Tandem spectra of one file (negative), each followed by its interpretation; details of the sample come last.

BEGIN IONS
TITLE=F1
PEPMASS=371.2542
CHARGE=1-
59.010 106
74.017 106
74.024 528 C2H4NO2-
87.057 999 C3H7N2O-
99.056 423 C4H7N2O-
104.037 211 C6H4N2-•
117.068 211 C4H9N2O2-
131.048 211
197.092 106 C9H13N2O3-
224.947 106
226.226 211
240.226 106
266.211 106 C16H28NO2-
297.254 528 C17H33N2O2- (C2H2O3 lost)
309.250 211
327.264 106 C18H35N2O3- (CO2 lost)
341.244 317 C18H33N2O4- (CH2O lost)
END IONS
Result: C19H35N2O5-; most likely C19H36N2O5 as [M-H]-. No structure assigned. Class: Carboxylic acids and derivatives. RT = 184 s.
Possible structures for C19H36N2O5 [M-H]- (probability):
- CCCCCCCCCCCCCC(=O)NCC(=O)NC(CO)C(=O)O 0.11
- not listed 0.89

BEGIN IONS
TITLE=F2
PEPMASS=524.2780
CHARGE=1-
59.012 17
67.058 26
78.964 17
91.058 17
107.087 17
117.074 17
137.134 17
140.007 26
147.122 17
191.184 34
196.038 102 C5H11NO5P-
214.048 131 C5H13NO6P-
229.195 70 C17H25-
249.183 26
253.219 129 C16H29O2-
281.246 407 C18H33O2-
283.243 634 C21H31-
327.231 999
328.239 43
464.313 43
478.290 34
524.273 71 precursor
END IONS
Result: [M-H]- of LPE 22:6, C27H44NO7P (rule-based lipid annotation). RT = 184 s

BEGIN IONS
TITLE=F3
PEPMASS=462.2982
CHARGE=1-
78.962 80
88.041 9
92.926 9
140.011 122 C2H7NO4P-
140.970 9
152.993 9
163.083 9
195.981 26
196.038 472 C5H11NO5P-
197.969 9
248.970 9
265.254 126 C18H33O-
270.793 9
375.095 9
401.061 9
401.236 63 C20H36NO5P-•
419.256 9
419.273 9
462.302 999 precursor
END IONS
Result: Ion formula C23H45NO6P-; adduct and structure open. Class: Glycerophospholipids. RT = 185 s

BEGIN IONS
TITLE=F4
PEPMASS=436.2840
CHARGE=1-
78.959 303 O3P-
90.905 6
106.933 19
121.999 6
122.874 6
140.012 326 C2H7NO4P-
141.062 6
152.996 36 C3H6O5P-
159.090 6
159.961 40
166.026 12
191.926 12
196.038 603 C5H11NO5P-
197.035 12
203.952 58
207.935 12
235.929 12
239.236 259 C16H31O-
247.945 19
375.228 122 C19H36O5P- (C2H7NO lost)
393.229 12
436.282 999 precursor
END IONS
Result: Ion formula C21H43NO6P-; adduct and structure open. Class: Glycerophospholipids. RT = 187 s

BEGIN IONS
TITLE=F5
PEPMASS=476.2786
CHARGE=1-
78.963 45
152.994 45
159.963 45
179.032 45
191.934 45
196.034 225
196.048 45
197.049 45
203.952 45
214.046 45
239.241 90
240.235 45 C15H30NO-
240.250 135
251.190 45
270.806 45
279.235 999 C18H31O2-
280.238 90
375.220 45
376.217 45
436.288 225
437.280 311
476.285 135
END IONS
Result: Ion formula C23H43NO7P-; adduct and structure open. Class: Glycerophospholipids. RT = 187 s

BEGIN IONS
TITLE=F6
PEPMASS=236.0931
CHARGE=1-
41.006 32
43.022 32
44.018 52
72.011 16
73.033 32
88.041 999 C3H6NO2-
91.057 370
103.054 211 C8H7-
118.073 16
147.048 129
164.079 40
236.091 16 precursor
END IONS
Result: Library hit: N-lactoyl-phenylalanine; C12H15NO4; [M-H]-; CC(O)C(=O)NC(Cc1ccccc1)C(=O)O. A positional isomer or stereoisomer could give the same spectrum. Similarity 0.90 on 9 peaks. RT = 191 s

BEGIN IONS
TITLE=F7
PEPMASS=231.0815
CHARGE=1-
41.998 84 CNO-
74.024 999 C2H4NO2-
84.083 42 C5H10N-
87.012 21
94.063 21
94.921 21
96.079 21
96.919 21
111.052 21
153.106 161
185.091 42
END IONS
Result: C9H15N2O3S-; most likely C9H16N2O3S as [M-H]-. No structure assigned. Class: Carboxylic acids and derivatives. RT = 193 s.
Possible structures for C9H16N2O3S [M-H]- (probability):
- CCCC1NC(C(=O)NCC(=O)O)CS1 (in silico) 0.09
- CC(C)C1NC(C(=O)NCC(=O)O)CS1 (in silico) 0.05
- CC1NC(C(=O)NCC(=O)O)C(C)(C)S1 (in silico) 0.03
- not listed 0.83

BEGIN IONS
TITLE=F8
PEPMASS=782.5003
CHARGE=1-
70.943 37
152.994 37
255.230 74
303.228 74
391.225 112
417.241 37
439.234 37
496.990 37
675.654 37
695.414 37
695.462 438 C39H68O8P- (C3H5NO2 lost)
696.448 37
696.478 37
696.492 37 C39H71NO7P- (C3H2O3 lost)
745.469 74 C42H68NO8P-•
745.492 149
746.475 37
746.513 37
782.503 999 precursor
END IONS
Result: C42H73NO10P-; most likely C42H74NO10P as [M-H]-. No structure assigned. Class: Glycerophospholipids. RT = 194 s

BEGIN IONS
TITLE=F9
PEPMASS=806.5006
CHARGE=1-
152.998 49
255.235 98 C16H31O2-
281.255 24
327.218 24
391.223 285 C19H36O6P-
409.238 73
409.249 49 C23H38O4P-
453.722 24
463.218 49
481.229 24
695.469 122
696.422 24
719.399 24
719.466 999 C41H68O8P- (C3H5NO2 lost)
720.469 98
745.466 24
745.531 49
748.530 24
782.499 217
783.494 73
783.517 49
END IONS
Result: Ion formula C44H73NO10P-; adduct and structure open. Class: Glycerophospholipids. RT = 194 s

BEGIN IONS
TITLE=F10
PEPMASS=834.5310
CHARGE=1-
78.959 6
152.993 17
283.264 27 C18H35O2-
327.224 10
417.230 8
417.247 6
419.261 73
437.263 34
463.236 10
721.492 11
747.496 415 C43H72O8P- (C3H5NO2 lost)
748.519 34
808.508 10
822.512 7
822.565 6
834.533 999 precursor
END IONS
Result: C46H77NO10P-; most likely C46H78NO10P as [M-H]-. No structure assigned. Class: Glycerophospholipids. RT = 194 s

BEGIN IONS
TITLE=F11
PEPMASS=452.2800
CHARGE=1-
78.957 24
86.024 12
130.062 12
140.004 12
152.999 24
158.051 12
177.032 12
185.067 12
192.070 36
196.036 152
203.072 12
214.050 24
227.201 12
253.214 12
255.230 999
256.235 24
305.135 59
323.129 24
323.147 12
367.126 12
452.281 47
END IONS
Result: [M-H]- of LPE 16:0, C21H44NO7P (rule-based lipid annotation). RT = 195 s

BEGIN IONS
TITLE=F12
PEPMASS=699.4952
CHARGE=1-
92.928 120
152.994 240
276.198 120
277.187 120
281.251 361
283.253 120
294.209 120
338.193 120
417.233 481
417.259 240 C18H42O8P-
418.235 240
435.235 240
435.253 240 C21H40O7P-
699.500 999 precursor
END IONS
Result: Fragments are those of a phosphatidic acid. Mass fits PA 18:1_18:1, C39H73O8P, as [M-H]-. Double-bond positions are not determined. RT = 198 s

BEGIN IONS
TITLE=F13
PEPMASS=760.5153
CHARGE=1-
78.960 9
152.994 12
153.005 6
255.235 39
281.242 16
282.251 6
283.260 12
389.213 9
391.220 79
392.235 9
409.235 20
417.236 46
419.256 27 C21H40O6P-
435.247 6
437.272 9
672.466 6
673.480 588 C37H70O8P- (C3H5NO2 lost)
674.486 63
699.370 6
699.485 15
758.115 6
760.511 999 precursor
END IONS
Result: Ion formula C40H75NO10P-; adduct and structure open. RT = 198 s

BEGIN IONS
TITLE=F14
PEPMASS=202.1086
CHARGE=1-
41.002 223 C2HO-
41.996 45
43.019 871 C2H3O-
71.010 45
73.027 134
82.061 45
84.078 45
86.098 89 C5H12N-
88.036 89
88.047 89
114.095 302
128.108 45 C7H14NO- (C2H2O3 lost)
130.087 999 C6H12NO2- (C3H4O2 lost)
140.109 178 C8H14NO- (CH2O3 lost)
156.102 45 C8H14NO2- (CH2O2 lost)
158.111 45
166.084 45
202.107 89 precursor
END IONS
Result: C9H16NO4-; most likely C9H17NO4 as [M-H]-. No structure assigned. Class: Carboxylic acids and derivatives. RT = 199 s

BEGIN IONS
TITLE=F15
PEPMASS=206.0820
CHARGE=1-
41.999 494 CNO- cyanate
58.030 999 C2H4NO-
70.033 164
72.007 164
91.053 878
103.054 722 C8H7-
114.086 55
118.060 55
130.089 164
140.114 55
147.047 736
164.071 351 C9H10NO2- (C2H2O lost)
END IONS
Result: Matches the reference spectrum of N-acetylphenylalanine. Formula C11H13NO3, ion [M-H]-, structure C(Cc1ccccc1)(NC(C)=O)C(=O)O. Stereochemistry is not determined. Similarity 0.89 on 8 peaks. RT = 199 s

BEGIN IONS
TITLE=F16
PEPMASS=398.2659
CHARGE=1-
41.999 92 CNO-
59.013 13
70.033 51
73.042 172
95.025 13
96.009 304 C4H2NO2-
113.030 26
114.018 356 C4H4NO3-
126.064 13
131.043 137
144.080 39
209.183 13
265.215 13
266.206 13
282.355 13
283.213 24
283.241 999 C16H31N2O2-
284.237 26
295.241 26
352.038 13
380.242 13
398.269 99 precursor
END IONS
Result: Ion formula C20H36N3O5-; adduct and structure open. RT = 200 s

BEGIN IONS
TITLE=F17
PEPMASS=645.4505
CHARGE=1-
96.969 333 H2O4P-
152.993 333
253.223 666
255.226 666
389.213 333
391.226 999 C19H36O6P-
409.221 333
643.461 333
END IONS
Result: C35H66O8P-; most likely C35H67O8P as [M-H]-. No structure assigned. RT = 200 s

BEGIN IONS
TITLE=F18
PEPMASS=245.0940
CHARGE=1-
41.999 94 CNO- cyanate
58.030 257 C2H4NO-
70.030 29 C3H4NO-
72.045 85 C3H6NO-
74.024 999 C2H4NO2- glycinate
98.023 255 C4H4NO2-
116.050 483 C8H6N-
130.065 61
142.066 138 C10H8N-
156.082 13
159.093 88 C10H11N2- (C3H2O3 lost)
183.089 26
186.054 24
201.103 17 C12H13N2O- (CO2 lost)
203.084 247
END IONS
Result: N-Acetyltryptophan, C13H14N2O3, [M-H]-, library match (level 2). SMILES O=C(C)NC(Cc1c[nH]c2ccccc12)C(=O)O Stereochemistry is not determined. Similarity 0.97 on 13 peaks. RT = 207 s

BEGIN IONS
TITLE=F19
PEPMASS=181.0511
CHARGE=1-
44.997 69
72.993 327 C2HO3-
74.000 109
77.038 13
93.033 111
105.032 40
106.043 75
107.051 260 C7H7O- (C2H2O3 lost)
117.034 88 C8H5O- (CH2O2 + H2O lost)
119.049 544 C8H7O- (CH2O3 lost)
133.029 38 C8H5O2- (CH4O2 lost)
134.037 893 C8H6O2-•
135.046 999 C8H7O2- (CH2O2 lost)
163.038 167
END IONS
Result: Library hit: Hydroxyphenyllactic acid; C9H10O4; [M-H]-; Oc1ccc(CC(O)C(=O)O)cc1. Stereochemistry is not determined. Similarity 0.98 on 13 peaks. RT = 216 s

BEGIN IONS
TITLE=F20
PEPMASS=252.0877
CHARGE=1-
41.003 22
41.998 16
43.019 126
44.014 81
58.030 21 C2H4NO-
71.014 22 C3H3O2-
74.026 58 C2H4NO2- glycinate
78.987 55
88.040 999 C3H6NO2-
93.033 61
102.055 51 C4H8NO2-
106.041 46
107.049 124 C7H7O-
119.051 427 C8H7O-
134.061 81 C8H8NO-
136.076 214 C8H10NO-
146.048 47
163.040 118 C9H7O3- (C3H7NO2 lost)
164.073 17
180.068 109 C9H10NO3- (C3H4O2 lost)
208.093 26
252.086 27 precursor
END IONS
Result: Putatively N-Lactoyl-tyrosine (N-Lac-Tyr) (C12H15NO5, [M-H]-): CC(O)C(O)=NC(Cc1ccc(O)cc1)C(=O)O A positional isomer or stereoisomer could give the same spectrum. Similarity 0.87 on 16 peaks. RT = 219 s

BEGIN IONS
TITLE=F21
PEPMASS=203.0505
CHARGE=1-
40.021 16
41.998 46 CNO-
56.052 60
68.049 41
74.026 999 C2H4NO2-
84.045 16
97.040 16
113.068 16
113.075 52
123.052 16
125.074 25
144.869 25
157.060 47
END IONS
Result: C7H11N2O3S-; most likely C7H12N2O3S as [M-H]-. No structure assigned. Class: Carboxylic acids and derivatives. RT = 220 s.
Possible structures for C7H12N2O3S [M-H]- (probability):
- O=C(O)CNC(=O)C1CCSCN1 (in silico) 0.13
- 2-[(2-methyl-1,3-thiazolidine-4-carbonyl)amino]acetic acid, CC1NC(C(=O)NCC(=O)O)CS1 0.06
- not listed 0.81

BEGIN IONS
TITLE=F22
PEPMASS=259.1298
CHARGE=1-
41.999 34
58.031 83
74.028 42
96.965 26
98.024 77 C4H4NO2-
107.052 34
108.052 34
119.045 26
120.056 42
130.087 451 C6H12NO2-
137.080 26
143.118 999 C7H15N2O-
155.119 55 C8H15N2O-
163.040 26
164.044 91
180.070 90
181.069 264
185.135 26
214.908 26
214.920 26
223.082 34
229.116 34
END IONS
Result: C11H19N2O5-; most likely C11H20N2O5 as [M-H]-. No structure assigned. RT = 221 s

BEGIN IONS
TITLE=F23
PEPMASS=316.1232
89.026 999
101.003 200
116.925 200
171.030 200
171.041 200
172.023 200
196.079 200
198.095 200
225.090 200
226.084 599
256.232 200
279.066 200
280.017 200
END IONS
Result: No annotation. RT = 228 s

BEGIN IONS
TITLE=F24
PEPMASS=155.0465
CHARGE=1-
40.020 86 C2H2N-
41.001 21
41.014 10
42.000 999 CNO-
42.034 10
43.018 10
59.012 98
65.998 10
67.029 51 C3H3N2- (C3H4O3 lost)
68.014 41 C3H2NO- (C3H5NO2 lost)
70.029 21
74.024 21
76.969 21
81.039 10
93.043 10
94.025 10
109.036 10
111.021 538 C4H3N2O2- (C2H4O lost)
END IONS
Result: Ion formula probably C6H7N2O3-. RT = 231 s

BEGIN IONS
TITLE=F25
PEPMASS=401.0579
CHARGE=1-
70.029 28
74.027 79
93.048 19
99.056 37
111.056 150 C5H7N2O-
143.048 270 C8H8NaO-
155.045 999
156.051 37
165.028 28
189.031 623
211.012 46
211.026 28
END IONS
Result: Ion formula C12H18N4NaO6S2-; adduct and structure open. Another ion of the same compound would help confirm this. RT = 231 s

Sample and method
Organism: Homo sapiens
Instrument: ABI Sciex 6600 TripleTOF
Preparation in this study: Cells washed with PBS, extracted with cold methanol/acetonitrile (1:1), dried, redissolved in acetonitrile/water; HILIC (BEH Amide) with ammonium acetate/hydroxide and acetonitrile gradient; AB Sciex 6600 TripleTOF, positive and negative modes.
Genotype: wild type
Strain: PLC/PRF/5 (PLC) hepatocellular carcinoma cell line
Material: Cultured cells
Run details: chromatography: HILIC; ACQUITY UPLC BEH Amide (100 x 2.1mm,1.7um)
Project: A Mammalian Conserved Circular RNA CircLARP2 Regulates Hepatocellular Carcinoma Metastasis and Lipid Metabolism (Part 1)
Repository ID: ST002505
